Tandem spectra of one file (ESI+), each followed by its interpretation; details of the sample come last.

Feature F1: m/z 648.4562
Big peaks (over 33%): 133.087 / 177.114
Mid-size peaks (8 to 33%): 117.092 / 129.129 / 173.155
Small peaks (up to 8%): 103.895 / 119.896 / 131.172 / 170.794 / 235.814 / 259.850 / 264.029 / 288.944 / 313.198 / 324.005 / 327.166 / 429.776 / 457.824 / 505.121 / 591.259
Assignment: C30H66NO13+; most likely C30H62O13 as [M+NH4]+. No structure assigned. Class: Organooxygen compounds. Estimated probability 0.92. Elutes at 3.4 min.
Chance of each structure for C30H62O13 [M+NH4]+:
- CCCCCCOCCOCCOCCOCCOCCOCCOCCOCCOCCOCCOCCOCCO 0.48
- CCC(C)CCOCCOCCOCCOCCOCCOCCOCCOCCOCCOCCOCCOCCO (in silico) 0.03
- something else 0.49
Assigned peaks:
- 327.166 C13H27O9+
- 177.114 C8H17O4+
- 173.155 C10H21O2+
- 133.087 C6H13O3+
- 129.129 C8H17O+
- 117.092 C6H13O2+

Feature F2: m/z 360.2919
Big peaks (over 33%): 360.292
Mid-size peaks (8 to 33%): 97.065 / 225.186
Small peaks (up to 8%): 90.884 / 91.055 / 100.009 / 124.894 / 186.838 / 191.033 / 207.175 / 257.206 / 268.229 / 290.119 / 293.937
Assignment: The ion is C23H38NO2+. Class: Benzene and substituted derivatives. Estimated probability 0.99. Elutes at 3.8 min.
Assigned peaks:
- 360.292 C23H38NO2+ (precursor)
- 268.229 C16H30NO2+ (loss of C7H8)
- 225.186 C14H25O2+
- 207.175 C14H23O+
- 97.065 C6H9O+
- 91.055 C7H7+

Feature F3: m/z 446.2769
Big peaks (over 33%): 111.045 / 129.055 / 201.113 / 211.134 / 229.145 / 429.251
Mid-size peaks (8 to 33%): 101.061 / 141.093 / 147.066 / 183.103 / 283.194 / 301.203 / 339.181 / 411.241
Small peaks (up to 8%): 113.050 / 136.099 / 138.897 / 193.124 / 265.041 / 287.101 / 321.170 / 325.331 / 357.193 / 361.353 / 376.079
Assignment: C22H40NO8+; most likely C22H36O8 as [M+NH4]+. No structure assigned. Estimated probability 0.89. Elutes at 4.1 min.
Chance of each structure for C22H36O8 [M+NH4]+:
- O=C1CCCCC(=O)OCCCCOC(=O)CCCCC(=O)OCCCCCCO1 (in silico) 0.09
- CC1(C)COC(=O)CCCCC(=O)OCC(C)(C)COC(=O)CCCCC(=O)OC1 0.04
- O=C1CCCCCCC(=O)OCCCCOC(=O)CCCCC(=O)OCCCCO1 (in silico) 0.03
- something else 0.84
Assigned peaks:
- 429.251 C22H37O8+ (loss of NH3)
- 411.241 C22H35O7+ (loss of H2O + NH3)
- 357.193 C18H29O7+ (loss of C4H11NO)
- 301.203 C16H29O5+
- 229.145 C12H21O4+
- 211.134 C12H19O3+
- 201.113 C10H17O4+
- 193.124 C12H17O2+
- 183.103 C10H15O3+
- 147.066 C6H11O4+
- 141.093 C8H13O2+
- 129.055 C6H9O3+
- 111.045 C6H7O2+
- 101.061 C5H9O2+

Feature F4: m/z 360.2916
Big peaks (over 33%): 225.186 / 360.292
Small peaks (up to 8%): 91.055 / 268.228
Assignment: The ion is C23H38NO2+. Class: Benzene and substituted derivatives. Estimated probability 0.95. Elutes at 4.2 min.
Assigned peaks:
- 360.292 C23H38NO2+ (precursor)
- 268.228 C16H30NO2+ (loss of C7H8)
- 225.186 C14H25O2+

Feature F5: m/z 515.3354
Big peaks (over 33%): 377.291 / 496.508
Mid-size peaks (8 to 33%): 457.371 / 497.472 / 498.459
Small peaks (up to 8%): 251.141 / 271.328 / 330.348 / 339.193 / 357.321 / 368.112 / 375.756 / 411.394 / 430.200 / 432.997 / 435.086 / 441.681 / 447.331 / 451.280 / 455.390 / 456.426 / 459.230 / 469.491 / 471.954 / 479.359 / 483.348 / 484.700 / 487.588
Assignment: The ion is C26H47N2O8+. Another ion of the same compound would help confirm this. Estimated probability 0.92. Elutes at 4.7 min.
Assigned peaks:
- 377.291 C20H41O6+
- 339.193 C17H27N2O5+

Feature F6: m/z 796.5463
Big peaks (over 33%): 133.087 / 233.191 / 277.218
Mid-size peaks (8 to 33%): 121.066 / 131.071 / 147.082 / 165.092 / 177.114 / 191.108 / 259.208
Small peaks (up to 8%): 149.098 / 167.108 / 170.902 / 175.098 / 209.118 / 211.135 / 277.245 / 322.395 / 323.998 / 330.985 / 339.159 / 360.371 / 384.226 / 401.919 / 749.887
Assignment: C40H78NO14+; most likely C40H74O14 as [M+NH4]+. No structure assigned. Estimated probability 0.90. Elutes at 5.6 min.
Chance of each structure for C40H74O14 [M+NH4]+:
- Triton X-100.13, CC(C)(C)CC(C)(C)c1ccc(OCCOCCOCCOCCOCCOCCOCCOCCOCCOCCOCCOCCOCCO)cc1 0.46
- CCCCCCCCc1ccc(OCCOCCOCCOCCOCCOCCOCCOCCOCCOCCOCCOCCOCCO)cc1 0.13
- something else 0.41
Assigned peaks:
- 277.218 C18H29O2+
- 233.191 C16H25O+
- 191.108 C12H15O2+
- 177.114 C8H17O4+
- 175.098 C8H15O4+
- 165.092 C10H13O2+
- 149.098 C10H13O+
- 147.082 C10H11O+
- 133.087 C6H13O3+
- 131.071 C6H11O3+
- 121.066 C8H9O+

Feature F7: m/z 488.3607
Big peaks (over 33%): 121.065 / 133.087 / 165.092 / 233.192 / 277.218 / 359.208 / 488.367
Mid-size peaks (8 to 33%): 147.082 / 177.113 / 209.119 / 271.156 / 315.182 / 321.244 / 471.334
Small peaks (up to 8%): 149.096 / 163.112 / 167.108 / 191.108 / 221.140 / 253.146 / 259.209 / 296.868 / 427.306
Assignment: The ion is C26H50NO7+. Class: Benzene and substituted derivatives. Estimated probability 1.00. Elutes at 6.2 min.
Assigned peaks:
- 471.334 C26H47O7+ (loss of NH3)
- 359.208 C18H31O7+
- 315.182 C16H27O6+
- 271.156 C14H23O5+
- 233.192 C16H25O+
- 209.119 C12H17O3+
- 191.108 C12H15O2+
- 167.108 C10H15O2+
- 165.092 C10H13O2+
- 147.082 C10H11O+
- 121.065 C8H9O+

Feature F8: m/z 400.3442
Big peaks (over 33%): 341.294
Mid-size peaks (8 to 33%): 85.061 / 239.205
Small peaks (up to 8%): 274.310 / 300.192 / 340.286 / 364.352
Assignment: The ion is C23H46NO4+. Estimated probability 0.99. Elutes at 7.4 min.
Assigned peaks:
- 340.286 C20H38NO3+ (loss of C3H8O)

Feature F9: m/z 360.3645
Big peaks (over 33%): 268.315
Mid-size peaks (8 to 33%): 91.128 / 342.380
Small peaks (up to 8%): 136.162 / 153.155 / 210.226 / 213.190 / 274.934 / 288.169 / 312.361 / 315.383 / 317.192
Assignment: The ion is C25H46N+. Estimated probability 0.92. Elutes at 9.9 min.

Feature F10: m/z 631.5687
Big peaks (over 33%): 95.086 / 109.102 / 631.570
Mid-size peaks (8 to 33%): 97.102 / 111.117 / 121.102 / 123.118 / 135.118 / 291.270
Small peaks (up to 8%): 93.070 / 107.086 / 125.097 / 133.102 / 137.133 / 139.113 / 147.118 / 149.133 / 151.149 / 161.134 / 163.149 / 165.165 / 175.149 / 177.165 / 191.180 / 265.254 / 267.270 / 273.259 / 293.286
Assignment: The ion is C41H75O4+. Class: Glycerolipids. Estimated probability 0.99. Elutes at 19.2 min.
Assigned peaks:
- 631.570 C41H75O4+ (precursor)
- 293.286 C20H37O+
- 291.270 C20H35O+
- 273.259 C20H33+
- 267.270 C18H35O+
- 265.254 C18H33O+
- 191.180 C14H23+
- 177.165 C13H21+
- 175.149 C13H19+
- 165.165 C12H21+
- 163.149 C12H19+
- 161.134 C12H17+
- 151.149 C11H19+
- 149.133 C11H17+
- 147.118 C11H15+
- 139.113 C9H15O+
- 137.133 C10H17+
- 135.118 C10H15+
- 133.102 C10H13+
- 125.097 C8H13O+
- 123.118 C9H15+
- 121.102 C9H13+
- 111.117 C8H15+
- 109.102 C8H13+
- 107.086 C8H11+
- 97.102 C7H13+
- 95.086 C7H11+
- 93.070 C7H9+

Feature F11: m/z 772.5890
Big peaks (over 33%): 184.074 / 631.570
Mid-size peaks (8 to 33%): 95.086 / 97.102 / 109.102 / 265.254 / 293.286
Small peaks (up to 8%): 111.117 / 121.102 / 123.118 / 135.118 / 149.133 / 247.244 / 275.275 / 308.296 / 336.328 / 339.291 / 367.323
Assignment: The ion is C43H83NO8P+. Class: Glycerophospholipids. Estimated probability 1.00. Elutes at 22.5 min.
Assigned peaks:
- 631.570 C41H75O4+
- 308.296 C20H38NO+
- 293.286 C20H37O+
- 265.254 C18H33O+
- 184.074 C5H15NO4P+
- 135.118 C10H15+
- 123.118 C9H15+
- 121.102 C9H13+
- 111.117 C8H15+
- 109.102 C8H13+
- 97.102 C7H13+
- 95.086 C7H11+

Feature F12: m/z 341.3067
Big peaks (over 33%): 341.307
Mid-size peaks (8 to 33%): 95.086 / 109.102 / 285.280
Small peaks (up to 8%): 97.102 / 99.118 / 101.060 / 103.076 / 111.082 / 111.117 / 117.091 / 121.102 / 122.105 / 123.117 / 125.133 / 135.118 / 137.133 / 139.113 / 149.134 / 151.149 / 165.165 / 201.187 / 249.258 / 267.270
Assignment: The ion is C21H41O3+. Class: Glycerolipids. Estimated probability 1.00. Elutes at 24.5 min.
Assigned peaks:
- 341.307 C21H41O3+ (precursor)
- 285.280 C18H37O2+ (loss of C3H4O)
- 267.270 C18H35O+ (loss of C3H6O2)
- 249.258 C18H33+ (loss of C3H8O3)
- 201.187 C12H25O2+
- 165.165 C12H21+
- 151.149 C11H19+
- 149.134 C11H17+
- 139.113 C9H15O+
- 137.133 C10H17+
- 135.118 C10H15+
- 125.133 C9H17+
- 123.117 C9H15+
- 121.102 C9H13+
- 117.091 C6H13O2+
- 111.117 C8H15+
- 111.082 C7H11O+
- 109.102 C8H13+
- 103.076 C5H11O2+
- 101.060 C5H9O2+
- 99.118 C7H15+
- 97.102 C7H13+
- 95.086 C7H11+

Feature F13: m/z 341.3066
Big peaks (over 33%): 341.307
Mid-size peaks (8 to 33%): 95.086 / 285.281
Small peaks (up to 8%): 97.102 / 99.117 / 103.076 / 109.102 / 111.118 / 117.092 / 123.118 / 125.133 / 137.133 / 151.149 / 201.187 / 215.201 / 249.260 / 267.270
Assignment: The ion is C21H41O3+. Class: Glycerolipids. Estimated probability 1.00. Elutes at 25.3 min.
Assigned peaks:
- 341.307 C21H41O3+ (precursor)
- 285.281 C18H37O2+ (loss of C3H4O)
- 267.270 C18H35O+ (loss of C3H6O2)
- 215.201 C13H27O2+
- 201.187 C12H25O2+
- 151.149 C11H19+
- 137.133 C10H17+
- 125.133 C9H17+
- 123.118 C9H15+
- 117.092 C6H13O2+
- 111.118 C8H15+
- 109.102 C8H13+
- 103.076 C5H11O2+
- 99.117 C7H15+
- 97.102 C7H13+
- 95.086 C7H11+

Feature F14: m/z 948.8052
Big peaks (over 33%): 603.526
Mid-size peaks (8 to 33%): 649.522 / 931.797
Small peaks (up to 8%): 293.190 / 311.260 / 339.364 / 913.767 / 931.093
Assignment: The ion is C61H106NO6+. Class: Glycerolipids. Estimated probability 0.92. Elutes at 27.6 min.
Assigned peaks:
- 649.522 C43H69O4+
- 603.526 C38H69NO4+•

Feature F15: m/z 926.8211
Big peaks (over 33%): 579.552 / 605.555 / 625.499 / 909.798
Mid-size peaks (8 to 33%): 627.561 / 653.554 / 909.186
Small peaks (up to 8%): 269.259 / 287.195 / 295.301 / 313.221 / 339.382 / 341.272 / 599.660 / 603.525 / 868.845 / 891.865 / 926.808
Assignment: C59H108NO6+; most likely C59H104O6 as [M+NH4]+. No structure assigned. Class: Glycerolipids. Estimated probability 1.00. Elutes at 28.2 min.
Assigned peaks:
- 909.798 C59H105O6+ (loss of NH3)
- 653.554 C43H73O4+
- 605.555 C39H73O4+
- 579.552 C41H71O+

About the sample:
Organism or sample type: Homo sapiens
MS platform: LTQ Orbitrap Velos
This injection: treatment: viral protein S plasmid; material: cells; time: 48 h; strain: HEK293T
Study: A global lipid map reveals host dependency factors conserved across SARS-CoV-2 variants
